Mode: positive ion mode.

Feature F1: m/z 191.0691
strong (>30%): 58.066 135.044 [C8H7O2+ (C3H4O lost)]
medium (5-30%): 91.054 [C7H7+ (C4H4O3 lost)] 105.070 [C8H9+ (C3H2O3 lost)] 107.049 [C7H7O+ (C4H4O2 lost)] 119.086 [C9H11+ (C2O3 lost)] 133.065 [C9H9O+ (C2H2O2 lost)] 147.080 [C10H11O+ (CO2 lost)] 165.090 175.076
weak (<5%): 106.125 111.043 129.979 131.145 171.856
Which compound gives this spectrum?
The ion is C11H11O3+. Observed at 100 s.

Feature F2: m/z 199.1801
strong (>30%): 74.097 [C4H12N+ (C7H11NO lost)] 100.076 [C5H10NO+ (C6H13N lost)]
medium (5-30%): 95.049 [C6H7O+ (C5H16N2 lost)] 125.961 128.951 146.961 199.181 [C11H23N2O+ (precursor)]
weak (<5%): 55.935 85.947 126.998 135.945
What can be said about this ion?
C11H23N2O+; most likely C11H22N2O as [M+H]+. No structure assigned. Observed at 104 s.
Possible structures for C11H22N2O [M+H]+ (probability): 3-cyclohexyl-1,1-diethylurea, CCN(CC)C(=O)NC1CCCCC1: 0.18; something else: 0.82

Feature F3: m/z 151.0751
strong (>30%): 105.070 [C8H9+ (CH2O2 lost)] 123.080 [C8H11O+ (CO lost)]
medium (5-30%): 55.018 [C3H3O+ (C6H8O lost)] 67.055 [C5H7+ (C4H4O2 lost)] 79.054 [C6H7+ (C3H4O2 lost)] 81.070 [C6H9+ (C3H2O2 lost)] 91.054 [C7H7+ (C2H4O2 lost)] 95.049 [C6H7O+ (C3H4O lost)] 95.085 [C7H11+ (C2O2 lost)] 107.049 [C7H7O+ (C2H4O lost)] 124.084 133.065 [C9H9O+ (H2O lost)] 151.075 [C9H11O2+ (precursor)]
weak (<5%): 81.033 93.070 106.073 108.021 109.065 [C7H9O+ (C2H2O lost)] 141.054
Annotation?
The ion is C9H11O2+. Observed at 128 s.

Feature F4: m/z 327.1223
strong (>30%): 137.060 [C8H9O2+ (C11H10O3 lost)] 161.060 [C10H9O2+ (C9H10O3 lost)]
medium (5-30%): 59.016 149.059 [C9H9O2+ (C10H10O3 lost)] 237.091 [C16H13O2+ (C3H6O3 lost)] 282.088 [C17H14O4+•] 297.112 [C18H17O4+ (CH2O lost)]
What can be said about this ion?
Ion formula probably C19H19O5+. Observed at 132 s.

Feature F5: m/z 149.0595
strong (>30%): 93.070 [C7H9+ (C2O2 lost)] 107.049 [C7H7O+ (C2H2O lost)] 121.065 [C8H9O+ (CO lost)] 149.060 [C9H9O2+ (precursor)]
medium (5-30%): 55.018 [C3H3O+ (C6H6O lost)] 79.054 [C6H7+ (C3H2O2 lost)] 89.940 91.054 [C7H7+ (C2H2O2 lost)] 103.054 [C8H7+ (CH2O2 lost)] 105.070 [C8H9+ (CO2 lost)] 107.086 107.950 121.101 125.961 130.966 131.049 [C9H7O+ (H2O lost)] 131.085
weak (<5%): 71.930 72.937 95.049 [C6H7O+ (C3H2O lost)] 121.028 [C7H5O2+ (C2H4 lost)] 122.068
Annotation?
The ion is C9H9O2+. Observed at 133 s.

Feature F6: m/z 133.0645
strong (>30%): 105.070 [C8H9+ (CO lost)] 133.065 [C9H9O+ (precursor)]
medium (5-30%): 72.937 79.054 [C6H7+ (C3H2O lost)] 91.054 [C7H7+ (C2H2O lost)]
weak (<5%): 55.018 [C3H3O+ (C6H6 lost)] 73.938 74.938 90.948 103.054 [C8H7+ (CH2O lost)] 106.073 113.964 115.964
Annotation?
The ion is C9H9O+. Observed at 138 s.

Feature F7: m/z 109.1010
strong (>30%): 67.055 [C5H7+ (C3H6 lost)] 79.054 [C6H7+ (C2H6 lost)] 81.070 [C6H9+ (C2H4 lost)] 87.004 109.101 [C8H13+ (precursor)]
medium (5-30%): 53.039 [C4H5+ (C4H8 lost)] 55.055 [C4H7+ (C4H6 lost)] 80.058 81.034
weak (<5%): 65.039 69.070 82.073 91.054 92.058 94.041 107.049 107.085
What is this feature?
The ion is C8H13+. Observed at 140 s.

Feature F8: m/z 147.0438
strong (>30%): 91.054 [C7H7+ (C2O2 lost)] 119.049 [C8H7O+ (CO lost)] 147.044 [C9H7O2+ (precursor)]
medium (5-30%): 105.070 119.085 123.964 128.951
weak (<5%): 64.928 69.034 71.049 85.029 88.969 117.070 120.052 129.070
Which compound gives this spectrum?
The ion is C9H7O2+. May be an in-source fragment. Observed at 141 s.

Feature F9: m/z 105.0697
strong (>30%): 105.070 [C8H9+ (precursor)]
medium (5-30%): 79.054 [C6H7+ (C2H2 lost)] 103.054
weak (<5%): 53.039 [C4H5+ (C4H4 lost)] 58.066 65.039 [C5H5+ (C3H4 lost)] 95.049
Identity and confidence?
The ion is C8H9+. Observed at 145 s.

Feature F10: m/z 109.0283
strong (>30%): 53.039 [C4H5+ (C2O2 lost)] 81.034 [C5H5O+ (CO lost)]
medium (5-30%): 67.055 79.054 81.070 87.004 109.028 [C6H5O2+ (precursor)]
weak (<5%): 82.037
Identity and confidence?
The ion is C6H5O2+. Observed at 145 s.
Possible structures (probability): 1,4-benzoquinone, O=C1C=CC(=O)C=C1 as [M+H]+: 0.27; 5-Hydroxymethyl-2-furancarboxaldehyde, O=Cc1ccc(CO)o1 as [M+H-H2O]+: 0.10; 1,2-Benzoquinone, O=C1C=CC=CC1=O as [M+H]+: 0.06; something else: 0.57

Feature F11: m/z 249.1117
strong (>30%): 249.112 [C14H17O4+ (precursor)]
medium (5-30%): 129.070 [C10H9+ (C4H8O4 lost)] 131.086 [C10H11+ (C4H6O4 lost)] 157.064 [C11H9O+ (C3H8O3 lost)] 159.081 [C11H11O+ (C3H6O3 lost)] 161.096 [C11H13O+ (C3H4O3 lost)] 187.075 [C12H11O2+ (C2H6O2 lost)] 189.092 [C12H13O2+ (C2H4O2 lost)] 204.078 [C12H12O3+•] 209.044 231.102 [C14H15O3+ (H2O lost)]
weak (<5%): 84.960 91.054 [C7H7+ (C7H10O4 lost)] 117.070 [C9H9+ (C5H8O4 lost)] 128.061 133.102 [C10H13+ (C4H4O4 lost)] 141.071 [C11H9+ (C3H8O4 lost)] 143.086 [C11H11+ (C3H6O4 lost)] 145.065 [C10H9O+ (C4H8O3 lost)] 153.070 [C12H9+ (C2H8O4 lost)] 161.060 [C10H9O2+ (C4H8O2 lost)] 171.081 [C12H11O+ (C2H6O3 lost)] 173.059 [C11H9O2+ (C3H8O2 lost)] 191.071 192.910 198.067 203.070 [C12H11O3+ (C2H6O lost)] 221.117 [C13H17O3+ (CO lost)]
Best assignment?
The ion is C14H17O4+. Observed at 149 s.

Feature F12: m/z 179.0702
strong (>30%): 137.060 [C8H9O2+ (C2H2O lost)] 179.071 [C10H11O3+ (precursor)]
medium (5-30%): 55.018 [C3H3O+ (C7H8O2 lost)] 91.054 [C7H7+ (C3H4O3 lost)] 105.070 [C8H9+ (C2H2O3 lost)] 119.049 [C8H7O+ (C2H4O2 lost)] 119.086 133.064 [C9H9O+ (CH2O2 lost)] 133.101 147.044 [C9H7O2+ (CH4O lost)] 151.075 [C9H11O2+ (CO lost)] 155.975 161.060 [C10H9O2+ (H2O lost)] 161.096
weak (<5%): 56.965 81.034 [C5H5O+ (C5H6O2 lost)] 81.070 95.049 [C6H7O+ (C4H4O2 lost)] 97.992 107.086 109.065 123.044 123.081 138.063 143.086 151.040 151.112 162.091
Annotation?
C10H11O3+; most likely C10H10O3 as [M+H]+. No structure assigned. Observed at 150 s.
Possible structures (probability): Coniferyl aldehyde, COc1cc(C=CC=O)ccc1O as [M+H]+: 0.25; 8-methoxy-3,4-dihydrochromen-2-one, COc1cccc2c1OC(=O)CC2 as [M+H]+: 0.07; 3-(3-hydroxy-4-methoxyphenyl)prop-2-enal, COc1ccc(C=CC=O)cc1O as [M+H]+: 0.04; COc1ccc(CCC(=O)O)cc1O as [M+H-H2O]+: 0.03; something else: 0.61

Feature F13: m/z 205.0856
strong (>30%): 161.060 [C10H9O2+ (C2H4O lost)] 205.086 [C12H13O3+ (precursor)]
medium (5-30%): 91.054 [C7H7+ (C5H6O3 lost)] 147.080 [C10H11O+ (C2H2O2 lost)] 148.052 159.081 [C11H11O+ (CH2O2 lost)] 175.075 [C11H11O2+ (CH2O lost)] 187.075 [C12H11O2+ (H2O lost)]
weak (<5%): 105.070 117.070 119.086 131.049 131.086 133.064 [C9H9O+ (C3H4O2 lost)] 144.057 145.065 149.060 160.052 162.063 177.091
Which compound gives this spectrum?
The ion is C12H13O3+. Observed at 151 s.

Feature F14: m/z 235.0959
strong (>30%): 159.081 [C11H11O+ (C2H4O3 lost)] 161.060 [C10H9O2+ (C3H6O2 lost)] 175.076 [C11H11O2+ (C2H4O2 lost)] 187.075 [C12H11O2+ (CH4O2 lost)] 205.086 [C12H13O3+ (CH2O lost)] 235.095 [C13H15O4+ (precursor)]
medium (5-30%): 91.054 [C7H7+ (C6H8O4 lost)] 105.070 [C8H9+ (C5H6O4 lost)] 121.065 [C8H9O+ (C5H6O3 lost)] 129.070 [C10H9+ (C3H6O4 lost)] 131.049 [C9H7O+ (C4H8O3 lost)] 133.065 [C9H9O+ (C4H6O3 lost)] 144.056 [C10H8O+•] 147.044 [C9H7O2+ (C4H8O2 lost)] 147.080 [C10H11O+ (C3H4O3 lost)] 157.064 [C11H9O+ (C2H6O3 lost)] 157.101 [C12H13+ (CH2O4 lost)] 160.052 [C10H8O2+•] 161.096 [C11H13O+ (C2H2O3 lost)] 162.067 [C10H10O2+•] 163.075 [C10H11O2+ (C3H4O2 lost)] 175.112 189.090 [C12H13O2+ (CH2O2 lost)] 189.164 190.062 [C11H10O3+•] 191.070 [C11H11O3+ (C2H4O lost)] 217.086 [C13H13O3+ (H2O lost)] 217.159
Which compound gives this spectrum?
The ion is C13H15O4+. Observed at 152 s.

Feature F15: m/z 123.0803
strong (>30%): 81.070 [C6H9+ (C2H2O lost)] 95.086 [C7H11+ (CO lost)] 123.080 [C8H11O+ (precursor)]
medium (5-30%): 67.055 [C5H7+ (C3H4O lost)] 79.054 [C6H7+ (C2H4O lost)] 93.070 [C7H9+ (CH2O lost)] 95.049 [C6H7O+ (C2H4 lost)] 109.028
weak (<5%): 53.039 [C4H5+ (C4H6O lost)] 55.018 55.055 [C4H7+ (C4H4O lost)] 56.965 57.070 65.039 79.018 [C5H3O+ (C3H8 lost)] 80.058 81.034 [C5H5O+ (C3H6 lost)] 82.073 88.023 94.073 100.024 105.070 [C8H9+ (H2O lost)]
What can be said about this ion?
The ion is C8H11O+. Observed at 156 s.

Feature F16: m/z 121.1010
strong (>30%): 79.054 [C6H7+ (C3H6 lost)] 91.054 [C7H7+ (C2H6 lost)] 93.070 [C7H9+ (C2H4 lost)] 105.070 [C8H9+ (CH4 lost)] 121.101 [C9H13+ (precursor)]
medium (5-30%): 53.039 [C4H5+ (C5H8 lost)] 55.018 62.929 65.039 [C5H5+ (C4H8 lost)] 67.055 [C5H7+ (C4H6 lost)] 84.960 103.054 119.085
weak (<5%): 55.055 [C4H7+ (C5H6 lost)] 80.058 92.057 94.041 94.073 95.049 97.008 111.044 116.966
Best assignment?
The ion is C9H13+. Observed at 158 s.
Possible structures for C9H14O [M+H-H2O]+ (probability): cyclonona-2,6-dien-1-ol, OC1C=CCCC=CCC1: 0.04; nona-3,5,7-trien-2-ol, CC=CC=CC=CC(C)O: 0.03; something else: 0.93

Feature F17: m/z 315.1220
strong (>30%): 265.086 [C17H13O3+ (CH6O2 lost)] 285.111 [C17H17O4+ (CH2O lost)] 297.111 [C18H17O4+ (H2O lost)]
medium (5-30%): 137.059 [C8H9O2+ (C10H10O3 lost)] 151.076 [C9H11O2+ (C9H8O3 lost)] 163.075 [C10H11O2+ (C8H8O3 lost)] 187.112 [C13H15O+ (C5H4O4 lost)] 193.065 [C14H9O+ (C4H10O4 lost)] 194.072 [C14H10O+•] 221.060 [C15H9O2+ (C3H10O3 lost)] 222.067 [C15H10O2+•] 225.091 [C15H13O2+ (C3H6O3 lost)] 237.091 [C16H13O2+ (C2H6O3 lost)] 253.086 [C16H13O3+ (C2H6O2 lost)] 266.090 267.101 [C17H15O3+ (CH4O2 lost)] 271.096 [C16H15O4+ (C2H4O lost)] 315.123 [C18H19O5+ (precursor)]
weak (<5%): 126.054 161.060 165.070 191.069 205.065 [C15H9O+ (C3H10O4 lost)] 223.075 [C15H11O2+ (C3H8O3 lost)] 233.061 265.112 282.089 298.115
Which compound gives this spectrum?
The ion is C18H19O5+. Observed at 159 s.

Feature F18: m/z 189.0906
strong (>30%): 161.096 [C11H13O+ (CO lost)] 189.091 [C12H13O2+ (precursor)]
medium (5-30%): 55.055 [C4H7+ (C8H6O2 lost)] 79.055 [C6H7+ (C6H6O2 lost)] 97.102 105.070 [C8H9+ (C4H4O2 lost)] 119.086 [C9H11+ (C3H2O2 lost)] 129.070 [C10H9+ (C2H4O2 lost)] 131.086 [C10H11+ (C2H2O2 lost)] 133.102 [C10H13+ (C2O2 lost)] 143.086 [C11H11+ (CH2O2 lost)] 145.102 [C11H13+ (CO2 lost)] 147.044 [C9H7O2+ (C3H6 lost)] 147.081 147.117 157.066 [C11H9O+ (CH4O lost)] 161.060 [C10H9O2+ (C2H4 lost)] 166.988 171.080 [C12H11O+ (H2O lost)] 171.118 174.068 [C11H10O2+•]
weak (<5%): 67.055 [C5H7+ (C7H6O2 lost)] 91.055 [C7H7+ (C5H6O2 lost)] 95.086 107.050 [C7H7O+ (C5H6O lost)] 128.062 [C10H8+•] 133.066 161.133
What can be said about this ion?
The ion is C12H13O2+. Observed at 159 s.

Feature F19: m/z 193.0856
strong (>30%): 105.070 [C8H9+ (C3H4O3 lost)] 133.065 [C9H9O+ (C2H4O2 lost)] 161.060 [C10H9O2+ (CH4O lost)]
medium (5-30%): 115.054 [C9H7+ (C2H6O3 lost)] 193.086 [C11H13O3+ (precursor)]
weak (<5%): 91.054 [C7H7+ (C4H6O3 lost)] 103.054 134.068 143.060 162.063
Annotation?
The ion is C11H13O3+. Class: Phenols. Observed at 161 s.

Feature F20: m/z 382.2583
strong (>30%): 382.259 [C21H36NO5+ (precursor)]
medium (5-30%): 91.054 [C7H7+] 94.065 [C6H8N+] 230.175 [C12H24NO3+ (C9H12O2 lost)] 244.191 [C13H26NO3+ (C8H10O2 lost)] 328.227 [C21H30NO2+ (3 H2O lost)] 346.238 [C21H32NO3+ (2 H2O lost)] 364.249 [C21H34NO4+ (H2O lost)]
weak (<5%): 67.055 [C5H7+] 74.060 [C3H8NO+] 79.055 [C6H7+] 82.065 [C5H8N+] 93.070 [C7H9+] 105.070 [C8H9+] 116.071 [C5H10NO2+] 121.065 [C8H9O+] 129.070 [C10H9+] 133.065 [C9H9O+] 194.154 [C12H20NO+ (C9H16O4 lost)] 208.170 [C13H22NO+ (C8H14O4 lost)] 212.164 [C12H22NO2+ (C9H14O3 lost)] 214.180 [C12H24NO2+ (C9H12O3 lost)] 224.165 [C13H22NO2+ (C8H14O3 lost)] 226.181 [C13H24NO2+ (C8H12O3 lost)] 242.176 [C13H24NO3+ (C8H12O2 lost)] 260.186 [C13H26NO4+ (C8H10O lost)] 310.216 [C21H28NO+ (H8O4 lost)] 365.251
Which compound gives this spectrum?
C21H36NO5+; most likely C21H35NO5 as [M+H]+. No structure assigned. Observed at 161 s.

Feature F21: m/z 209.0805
strong (>30%): 121.065 [C8H9O+ (C3H4O3 lost)] 149.060 [C9H9O2+ (C2H4O2 lost)] 167.070 [C9H11O3+ (C2H2O lost)] 177.054 [C10H9O3+ (CH4O lost)] 182.094 191.070 [C11H11O3+ (H2O lost)] 209.081 [C11H13O4+ (precursor)]
medium (5-30%): 81.034 [C5H5O+ (C6H8O3 lost)] 85.028 [C4H5O2+ (C7H8O2 lost)] 91.054 [C7H7+ (C4H6O4 lost)] 93.033 [C6H5O+ (C5H8O3 lost)] 93.070 [C7H9+ (C4H4O4 lost)] 103.054 [C8H7+ (C3H6O4 lost)] 106.041 [C7H6O+•] 107.049 [C7H7O+ (C4H6O3 lost)] 111.044 [C6H7O2+ (C5H6O2 lost)] 125.060 [C7H9O2+ (C4H4O2 lost)] 131.049 [C9H7O+ (C2H6O3 lost)] 131.085 [C10H11+ (CH2O4 lost)] 145.101 151.112 154.062 [C8H10O3+•] 159.044 [C10H7O2+ (CH6O2 lost)] 163.076 [C10H11O2+ (CH2O2 lost)] 163.111 173.096 181.086 [C10H13O3+ (CO lost)] 191.106
Which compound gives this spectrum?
The ion is C11H13O4+. Observed at 162 s.

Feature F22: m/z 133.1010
strong (>30%): 91.054 [C7H7+ (C3H6 lost)] 105.070 [C8H9+ (C2H4 lost)] 133.101 [C10H13+ (precursor)]
medium (5-30%): 106.073 131.086
weak (<5%): 55.055 79.054 [C6H7+ (C4H6 lost)] 115.964 118.078
Annotation?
The ion is C10H13+. Observed at 166 s.

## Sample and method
Mass spectrometer: Q Exactive
Preparation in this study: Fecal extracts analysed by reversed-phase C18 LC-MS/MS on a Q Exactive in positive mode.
Run type: medium control
Title: ONR Primary - Rat - fecal
